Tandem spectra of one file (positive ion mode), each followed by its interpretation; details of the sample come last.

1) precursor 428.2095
105.0688:2 107.0864:3 109.1030:4 119.0860:2 123.1150:2 126.0219:4 133.1026:5 137.0959:10[C9H13O+] 149.0936:4 160.0447:2 165.0913:100[C10H13O2+] 166.0946:14 191.1069:3 208.0621:2 223.1482:2 245.1517:2 253.1911:2 264.1266:3 274.1856:2 276.1257:4
Interpretation: Ion formula C21H34NO6S+; adduct and structure open. Class: Benzopyrans. (p = 1.00). tR 137 s.

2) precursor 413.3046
85.0290:14 105.0702:19[C8H9+] 107.0858:31[C8H11+] 109.0980:23 119.0857:22[C9H11+] 121.1010:34[C9H13+] 123.1147:23 133.0990:19 143.0854:15[C11H11+] 145.0995:25 147.1160:24[C11H15+] 153.0930:22 157.1018:14[C12H13+] 158.1066:14 159.1174:45[C12H15+] 160.0506:13 161.1326:22[C12H17+] 171.1143:19 173.1325:17[C13H17+] 187.1484:13[C14H19+] 197.1326:16[C15H17+] 199.1473:24[C15H19+] 211.1524:20 213.1662:15 221.1538:20 225.1588:24 237.1605:15 252.1891:15 253.1938:29[C19H25+ (loss of C8H16O3)] 255.1736:17 287.2007:24[C19H27O2+ (loss of C8H14O)] 301.2173:21[C20H29O2+ (loss of C7H12O)] 377.2839:15[C27H37O+ (loss of 2 H2O)] 395.2918:59[C27H39O2+ (loss of H2O)] 396.2932:16 413.3043:100[C27H41O3+ precursor]
Interpretation: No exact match. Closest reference: Latimerol, CC(CCCC(CO)CO)C1CCC2C3C(O)CC4CC(O)CCC4(C)C3CC(O)C12C ([M+H-2H2O]+ 417.3363), shifted by -4.0313 (-H4). That gives C27H41O3+. Treat the relationship as a lead only. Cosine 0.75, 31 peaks. tR 158 s.

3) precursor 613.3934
81.0688:18[C6H9+] 85.0285:15[C4H5O2+] 93.0710:19 141.0191:41[C6H5O4+] 147.1159:30[C11H15+] 159.1148:19 161.1346:22 171.1171:21[C13H15+] 173.1297:19 175.1495:22 199.1502:17 201.0650:18 213.1655:18 215.1791:21[C16H23+] 225.1632:21[C17H21+] 231.1722:17 235.2067:16[C16H27O+] 241.1930:27 255.2117:22[C19H27+] 275.2380:22[C19H31O+] 277.2579:19 289.2511:16[C20H33O+] 313.1563:16 365.3207:22 382.3160:23 383.2759:16 383.3311:100[C27H43O+] 384.3344:41 385.3438:16[C27H45O+] 401.3376:74 402.3480:21[C27H46O2+•] 462.2668:21 541.3372:19[C29H49O9+ (loss of C4H8O)] 559.3640:28[C33H51O7+ (loss of 3 H2O)] 560.3563:28[C29H52O10+•] 611.3451:18
Interpretation: Ion formula C33H57O10+; adduct and structure open. Class: Steroids and steroid derivatives. (p = 0.98). tR 166 s.

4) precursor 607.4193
82.9443:4 97.0995:8 106.0630:8 118.0638:5 125.1318:8[C9H17+] 128.0500:5 141.0242:4 142.0240:4 146.0582:5 148.1281:4 150.0977:5 157.0792:4 165.0907:100[C10H13O2+] 166.0938:23 168.0049:4 174.0594:11 175.0900:5 184.0747:9 187.1197:5 205.1536:4 218.1603:6 243.1072:5[C8H19O8+] 259.2035:5 264.9968:5 287.0814:4 288.0901:4 299.0972:4 306.3070:4 307.1135:5 307.1894:5[C18H27O4+] 333.0896:12 425.3968:8[C27H53O3+ (loss of C8H6O5)] 431.3846:5 432.4033:4 538.2653:4 564.1980:5
Interpretation: Ion formula C35H59O8+; adduct and structure open. Class: Prenol lipids. (p = 0.92). tR 306 s.

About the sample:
Organism or sample type: Mus musculus
Acquired on: impact
Study design: Fecal metabolomics of ApoE knockout mice kept under normal oxygen or hypoxia, with some animals also given antibiotics. The design tests how hypoxia and antibiotic treatment change the fecal metabolome.
Sample metadata: genotype: ApoE knockout; material: feces
Data set: ApoE-Knockout Mice Hypoxia Antibiotics
Keywords: Fecal, Mouse, Hypoxia
